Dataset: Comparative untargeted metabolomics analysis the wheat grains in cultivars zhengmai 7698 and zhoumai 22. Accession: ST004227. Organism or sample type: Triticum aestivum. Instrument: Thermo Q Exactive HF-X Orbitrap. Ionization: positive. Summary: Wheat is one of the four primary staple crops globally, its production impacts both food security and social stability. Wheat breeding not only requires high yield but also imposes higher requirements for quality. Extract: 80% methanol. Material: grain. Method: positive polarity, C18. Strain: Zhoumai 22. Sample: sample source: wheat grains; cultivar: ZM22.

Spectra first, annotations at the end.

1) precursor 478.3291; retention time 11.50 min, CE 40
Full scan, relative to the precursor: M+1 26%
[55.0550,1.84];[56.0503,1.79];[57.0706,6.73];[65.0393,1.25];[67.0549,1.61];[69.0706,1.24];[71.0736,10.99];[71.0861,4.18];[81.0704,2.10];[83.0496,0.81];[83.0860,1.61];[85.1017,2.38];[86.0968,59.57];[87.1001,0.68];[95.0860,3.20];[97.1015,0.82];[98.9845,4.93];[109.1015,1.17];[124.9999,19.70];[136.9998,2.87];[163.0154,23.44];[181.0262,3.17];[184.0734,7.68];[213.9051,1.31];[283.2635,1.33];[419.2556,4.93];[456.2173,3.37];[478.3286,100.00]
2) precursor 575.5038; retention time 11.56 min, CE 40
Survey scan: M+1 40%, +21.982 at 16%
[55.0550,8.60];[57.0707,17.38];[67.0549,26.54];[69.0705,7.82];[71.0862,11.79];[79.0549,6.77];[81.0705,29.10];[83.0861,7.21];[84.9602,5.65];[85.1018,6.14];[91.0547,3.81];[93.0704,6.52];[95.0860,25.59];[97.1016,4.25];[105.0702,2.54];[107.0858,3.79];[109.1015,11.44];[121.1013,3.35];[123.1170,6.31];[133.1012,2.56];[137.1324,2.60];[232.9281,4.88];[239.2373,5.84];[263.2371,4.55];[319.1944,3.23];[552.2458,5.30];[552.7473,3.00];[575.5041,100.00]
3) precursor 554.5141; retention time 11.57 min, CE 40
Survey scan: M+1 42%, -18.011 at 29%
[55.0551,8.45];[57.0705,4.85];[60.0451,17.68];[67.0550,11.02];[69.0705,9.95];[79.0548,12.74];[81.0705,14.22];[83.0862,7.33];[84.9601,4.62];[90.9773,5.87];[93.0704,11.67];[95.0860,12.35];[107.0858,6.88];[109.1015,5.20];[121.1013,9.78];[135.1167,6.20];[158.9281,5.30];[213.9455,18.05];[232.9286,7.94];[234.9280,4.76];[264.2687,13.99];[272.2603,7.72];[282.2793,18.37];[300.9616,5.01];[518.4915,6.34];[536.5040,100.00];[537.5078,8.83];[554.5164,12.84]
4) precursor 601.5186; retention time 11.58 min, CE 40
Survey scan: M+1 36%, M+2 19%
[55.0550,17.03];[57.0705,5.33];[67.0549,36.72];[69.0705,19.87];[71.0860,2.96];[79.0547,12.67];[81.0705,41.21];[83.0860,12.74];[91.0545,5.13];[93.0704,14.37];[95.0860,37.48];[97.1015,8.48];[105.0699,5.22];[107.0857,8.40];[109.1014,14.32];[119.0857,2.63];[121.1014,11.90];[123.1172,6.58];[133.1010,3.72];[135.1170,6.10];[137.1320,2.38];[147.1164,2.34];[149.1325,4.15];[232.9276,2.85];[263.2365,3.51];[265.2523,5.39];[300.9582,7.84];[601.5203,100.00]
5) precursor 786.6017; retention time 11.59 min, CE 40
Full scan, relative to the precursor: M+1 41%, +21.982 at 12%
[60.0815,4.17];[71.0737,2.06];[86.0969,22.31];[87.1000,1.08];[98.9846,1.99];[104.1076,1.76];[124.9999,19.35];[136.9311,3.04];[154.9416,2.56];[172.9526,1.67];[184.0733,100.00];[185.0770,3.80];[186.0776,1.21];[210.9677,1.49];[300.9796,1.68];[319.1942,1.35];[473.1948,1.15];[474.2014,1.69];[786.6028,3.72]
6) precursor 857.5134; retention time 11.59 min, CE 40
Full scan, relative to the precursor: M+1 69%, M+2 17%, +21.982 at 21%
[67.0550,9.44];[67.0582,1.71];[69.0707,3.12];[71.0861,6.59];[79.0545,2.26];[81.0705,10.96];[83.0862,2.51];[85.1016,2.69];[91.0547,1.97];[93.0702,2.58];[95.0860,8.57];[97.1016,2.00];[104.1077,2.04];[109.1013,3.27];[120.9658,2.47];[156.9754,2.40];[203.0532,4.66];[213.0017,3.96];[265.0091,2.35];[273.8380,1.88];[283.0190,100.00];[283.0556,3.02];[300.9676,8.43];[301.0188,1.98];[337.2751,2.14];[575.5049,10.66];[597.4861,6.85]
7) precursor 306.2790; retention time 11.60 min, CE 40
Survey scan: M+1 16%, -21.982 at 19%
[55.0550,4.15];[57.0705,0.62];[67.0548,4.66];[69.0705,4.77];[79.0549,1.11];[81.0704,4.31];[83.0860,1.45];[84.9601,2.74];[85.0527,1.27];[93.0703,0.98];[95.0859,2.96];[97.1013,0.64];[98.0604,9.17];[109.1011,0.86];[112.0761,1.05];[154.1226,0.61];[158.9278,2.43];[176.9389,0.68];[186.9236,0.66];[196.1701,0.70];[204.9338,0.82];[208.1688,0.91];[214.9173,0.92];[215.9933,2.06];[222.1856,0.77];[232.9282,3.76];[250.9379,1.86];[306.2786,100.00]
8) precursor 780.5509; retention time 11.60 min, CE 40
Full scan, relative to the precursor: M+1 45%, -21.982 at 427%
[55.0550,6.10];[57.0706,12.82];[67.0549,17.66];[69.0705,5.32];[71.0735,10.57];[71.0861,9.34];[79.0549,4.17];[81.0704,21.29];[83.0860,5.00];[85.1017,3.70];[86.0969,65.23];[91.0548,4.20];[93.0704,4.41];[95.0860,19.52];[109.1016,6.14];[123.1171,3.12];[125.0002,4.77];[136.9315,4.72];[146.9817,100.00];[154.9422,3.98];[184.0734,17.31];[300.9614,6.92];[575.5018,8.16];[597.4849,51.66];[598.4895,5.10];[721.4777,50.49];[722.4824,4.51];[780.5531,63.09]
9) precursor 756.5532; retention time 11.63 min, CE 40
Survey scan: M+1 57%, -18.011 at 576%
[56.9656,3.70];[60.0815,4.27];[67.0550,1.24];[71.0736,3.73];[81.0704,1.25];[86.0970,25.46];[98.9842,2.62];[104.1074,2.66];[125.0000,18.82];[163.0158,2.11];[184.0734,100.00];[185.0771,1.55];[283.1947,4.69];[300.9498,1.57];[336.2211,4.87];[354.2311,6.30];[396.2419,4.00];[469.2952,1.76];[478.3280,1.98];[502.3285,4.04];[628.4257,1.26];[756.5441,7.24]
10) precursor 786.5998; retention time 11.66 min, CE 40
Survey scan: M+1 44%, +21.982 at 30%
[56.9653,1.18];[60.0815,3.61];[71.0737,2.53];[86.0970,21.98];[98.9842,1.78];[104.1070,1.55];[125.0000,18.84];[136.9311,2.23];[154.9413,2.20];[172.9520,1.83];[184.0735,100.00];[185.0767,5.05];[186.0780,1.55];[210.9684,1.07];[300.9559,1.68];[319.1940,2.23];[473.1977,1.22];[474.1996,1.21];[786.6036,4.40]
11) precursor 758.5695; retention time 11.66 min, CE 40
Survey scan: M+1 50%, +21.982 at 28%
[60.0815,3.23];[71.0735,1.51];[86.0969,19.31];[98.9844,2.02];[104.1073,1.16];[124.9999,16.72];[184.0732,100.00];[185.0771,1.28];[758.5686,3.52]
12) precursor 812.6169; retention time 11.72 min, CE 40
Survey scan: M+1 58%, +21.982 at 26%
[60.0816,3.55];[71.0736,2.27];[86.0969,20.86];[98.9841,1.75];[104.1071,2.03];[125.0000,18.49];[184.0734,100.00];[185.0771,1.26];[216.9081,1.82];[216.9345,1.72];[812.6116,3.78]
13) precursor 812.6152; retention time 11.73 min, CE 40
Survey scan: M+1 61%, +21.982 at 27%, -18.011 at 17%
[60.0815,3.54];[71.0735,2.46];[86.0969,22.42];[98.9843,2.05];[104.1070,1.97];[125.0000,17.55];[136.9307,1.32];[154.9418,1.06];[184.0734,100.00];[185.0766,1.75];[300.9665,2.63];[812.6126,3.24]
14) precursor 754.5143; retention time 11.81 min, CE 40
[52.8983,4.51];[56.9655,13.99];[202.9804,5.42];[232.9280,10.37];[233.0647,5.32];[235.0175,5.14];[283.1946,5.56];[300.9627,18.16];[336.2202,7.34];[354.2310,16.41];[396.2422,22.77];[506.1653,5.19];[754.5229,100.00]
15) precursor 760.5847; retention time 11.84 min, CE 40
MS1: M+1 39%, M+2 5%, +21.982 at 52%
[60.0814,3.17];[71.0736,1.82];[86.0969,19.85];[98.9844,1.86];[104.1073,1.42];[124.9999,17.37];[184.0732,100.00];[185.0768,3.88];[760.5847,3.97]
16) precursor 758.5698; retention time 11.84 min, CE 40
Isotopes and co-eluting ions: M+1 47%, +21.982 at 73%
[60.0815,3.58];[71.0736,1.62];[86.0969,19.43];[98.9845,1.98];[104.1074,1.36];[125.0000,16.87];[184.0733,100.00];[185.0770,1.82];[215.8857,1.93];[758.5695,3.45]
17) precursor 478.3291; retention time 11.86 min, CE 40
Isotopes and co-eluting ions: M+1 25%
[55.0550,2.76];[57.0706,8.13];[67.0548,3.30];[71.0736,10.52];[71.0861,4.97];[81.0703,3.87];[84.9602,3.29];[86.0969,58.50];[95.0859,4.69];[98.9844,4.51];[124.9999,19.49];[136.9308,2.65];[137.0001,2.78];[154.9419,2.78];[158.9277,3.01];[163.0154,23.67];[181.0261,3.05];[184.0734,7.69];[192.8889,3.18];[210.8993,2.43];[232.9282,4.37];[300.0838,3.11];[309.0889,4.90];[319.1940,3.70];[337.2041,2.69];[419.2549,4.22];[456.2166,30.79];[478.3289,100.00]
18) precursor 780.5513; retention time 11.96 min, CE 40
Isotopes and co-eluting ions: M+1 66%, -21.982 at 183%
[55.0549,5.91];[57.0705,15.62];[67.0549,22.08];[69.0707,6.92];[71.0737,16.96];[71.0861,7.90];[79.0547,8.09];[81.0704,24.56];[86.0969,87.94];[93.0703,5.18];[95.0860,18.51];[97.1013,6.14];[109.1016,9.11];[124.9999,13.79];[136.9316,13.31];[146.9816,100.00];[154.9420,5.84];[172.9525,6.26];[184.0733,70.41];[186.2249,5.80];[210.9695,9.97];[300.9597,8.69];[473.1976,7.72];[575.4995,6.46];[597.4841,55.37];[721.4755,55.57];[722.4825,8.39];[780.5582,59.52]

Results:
1 (478.3291): The ion is C24H49NO6P+. Likely class: Glycerophospholipids.
Peaks: 478.3286 precursor | 419.2556 C21H40O6P+ (loss of C3H9N) | 184.0734 C5H15NO4P+ | 181.0262 C5H10O5P+ | 163.0154 C5H8O4P+ | 136.9998 C3H6O4P+ | 124.9999 C2H6O4P+ | 98.9845 H4O4P+ | 95.0860 C7H11+ | 86.0968 C5H12N+ | 71.0861 C5H11+ | 57.0706 C4H9+
2 (575.5038): The ion is C37H67O4+. Likely class: Glycerolipids.
Peaks: 575.5041 precursor | 263.2371 C18H31O+ | 239.2373 C16H31O+ | 137.1324 C10H17+ | 133.1012 C10H13+ | 123.1170 C9H15+ | 121.1013 C9H13+ | 109.1015 C8H13+ | 107.0858 C8H11+ | 105.0702 C8H9+ | 97.1016 C7H13+ | 95.0860 C7H11+ | 93.0704 C7H9+ | 91.0547 C7H7+ | 85.1018 C6H13+ | 83.0861 C6H11+ | 81.0705 C6H9+ | 79.0549 C6H7+ | 71.0862 C5H11+ | 69.0705 C5H9+ | 67.0549 C5H7+ | 57.0707 C4H9+ | 55.0550 C4H7+
3 (554.5141): The ion is C34H68NO4+.
Peaks: 554.5164 precursor | 536.5040 C34H66NO3+ (loss of H2O) | 282.2793 C18H36NO+ | 272.2603 C16H34NO2+ | 264.2687 C18H34N+ | 135.1167 C10H15+ | 121.1013 C9H13+ | 109.1015 C8H13+ | 107.0858 C8H11+ | 95.0860 C7H11+ | 93.0704 C7H9+ | 83.0862 C6H11+ | 81.0705 C6H9+ | 79.0548 C6H7+ | 69.0705 C5H9+ | 67.0550 C5H7+ | 60.0451 C2H6NO+ | 57.0705 C4H9+ | 55.0551 C4H7+
4 (601.5186): Ion C39H69O4+, likely [M+H-H2O]+ of C39H70O5; structure open. Likely class: Glycerolipids.
Peaks: 601.5203 precursor | 265.2523 C18H33O+ | 149.1325 C11H17+ | 147.1164 C11H15+ | 137.1320 C10H17+ | 135.1170 C10H15+ | 133.1010 C10H13+ | 123.1172 C9H15+ | 121.1014 C9H13+ | 119.0857 C9H11+ | 109.1014 C8H13+ | 107.0857 C8H11+ | 105.0699 C8H9+ | 97.1015 C7H13+ | 95.0860 C7H11+ | 93.0704 C7H9+ | 91.0545 C7H7+ | 83.0860 C6H11+ | 81.0705 C6H9+ | 79.0547 C6H7+ | 71.0860 C5H11+ | 69.0705 C5H9+ | 67.0549 C5H7+ | 57.0705 C4H9+ | 55.0550 C4H7+
5 (786.6017): Fragments are those of a phosphatidylcholine. Mass fits PC 36:2, C44H84NO8P, as [M+H]+.
Peaks: 786.6028 precursor | 184.0733 C5H15NO4P+ | 124.9999 C2H6O4P+ | 86.0969 C5H12N+ | 60.0815 C3H10N+
6 (857.5134): Ion C43H79NaO13P+, likely [M+Na]+ of C43H79O13P; structure open. Likely class: Glycerophospholipids.
Peaks: 283.0190 C6H13NaO9P+ | 203.0532 C6H12NaO6+ | 95.0860 C7H11+ | 81.0705 C6H9+ | 71.0861 C5H11+ | 67.0550 C5H7+
7 (306.2790): The ion is C20H36NO+. Possibly formed in the source.
Peaks: 306.2786 precursor | 222.1856 C14H24NO+ (loss of C6H12) | 196.1701 C12H22NO+ | 154.1226 C9H16NO+ | 112.0761 C6H10NO+ | 109.1011 C8H13+ | 98.0604 C5H8NO+ | 97.1013 C7H13+ | 95.0859 C7H11+ | 93.0703 C7H9+ | 83.0860 C6H11+ | 81.0704 C6H9+ | 79.0549 C6H7+ | 69.0705 C5H9+ | 67.0548 C5H7+ | 57.0705 C4H9+ | 55.0550 C4H7+
8 (780.5509): The ion is C42H80NNaO8P+. Likely class: Glycerophospholipids.
Peaks: 780.5531 precursor | 721.4777 C39H71NaO8P+ (loss of C3H9N) | 575.5018 C35H68NaO4+ | 146.9817 C2H5NaO4P+ | 109.1016 C8H13+ | 95.0860 C7H11+ | 93.0704 C7H9+ | 91.0548 C7H7+ | 86.0969 C5H12N+ | 83.0860 C6H11+ | 81.0704 C6H9+ | 79.0549 C6H7+ | 71.0861 C5H11+ | 69.0705 C5H9+ | 67.0549 C5H7+ | 57.0706 C4H9+ | 55.0550 C4H7+
9 (756.5532): [M+H]+ of PC 34:3, C42H78NO8P (rule-based lipid annotation). Sum composition; the individual chains are not resolved.
Peaks: 184.0734 C5H15NO4P+ | 125.0000 C2H6O4P+ | 86.0970 C5H12N+ | 60.0815 C3H10N+
10 (786.5998): Lipid: PC 36:2 (C44H84NO8P, [M+H]+). Sum composition; the individual chains are not resolved.
Peaks: 786.6036 precursor | 184.0735 C5H15NO4P+ | 125.0000 C2H6O4P+ | 86.0970 C5H12N+
11 (758.5695): Fragments are those of a phosphatidylcholine. Mass fits PC 34:2, C42H80NO8P, as [M+H]+. Sum composition; the individual chains are not resolved.
Peaks: 758.5686 precursor | 184.0732 C5H15NO4P+ | 124.9999 C2H6O4P+ | 86.0969 C5H12N+
12 (812.6169): Fragments are those of a phosphatidylcholine. Mass fits PC 38:3, C46H86NO8P, as [M+H]+.
Peaks: 812.6116 precursor | 184.0734 C5H15NO4P+ | 125.0000 C2H6O4P+ | 86.0969 C5H12N+
13 (812.6152): phosphatidylcholine; PC 38:3; C46H86NO8P; [M+H]+. Only the total of carbons and double bonds is known.
Peaks: 812.6126 precursor | 184.0734 C5H15NO4P+ | 125.0000 C2H6O4P+ | 86.0969 C5H12N+
14 (754.5143): Unassigned.
15 (760.5847): PC 34:1, C42H82NO8P, [M+H]+; phosphatidylcholine by its class-specific fragments. Only the total of carbons and double bonds is known.
Peaks: 760.5847 precursor | 184.0732 C5H15NO4P+ | 124.9999 C2H6O4P+ | 86.0969 C5H12N+
16 (758.5698): Level 3: PC 34:2 | C42H80NO8P | [M+H]+.
Peaks: 758.5695 precursor | 184.0733 C5H15NO4P+ | 125.0000 C2H6O4P+ | 86.0969 C5H12N+
17 (478.3291): The ion is C24H49NO6P+.
Peaks: 478.3289 precursor | 184.0734 C5H15NO4P+ | 181.0261 C5H10O5P+ | 163.0154 C5H8O4P+ | 137.0001 C3H6O4P+ | 124.9999 C2H6O4P+ | 98.9844 H4O4P+ | 95.0859 C7H11+ | 86.0969 C5H12N+ | 81.0703 C6H9+ | 71.0861 C5H11+ | 67.0548 C5H7+ | 57.0706 C4H9+ | 55.0550 C4H7+
18 (780.5513): Ion C42H80NNaO8P+, likely [M+Na]+ of C42H80NO8P; structure open. Likely class: Glycerophospholipids.
Peaks: 780.5582 precursor | 146.9816 C2H5NaO4P+ | 109.1016 C8H13+ | 97.1013 C7H13+ | 95.0860 C7H11+ | 93.0703 C7H9+ | 86.0969 C5H12N+ | 81.0704 C6H9+ | 79.0547 C6H7+ | 71.0861 C5H11+ | 69.0707 C5H9+ | 67.0549 C5H7+ | 57.0705 C4H9+ | 55.0549 C4H7+
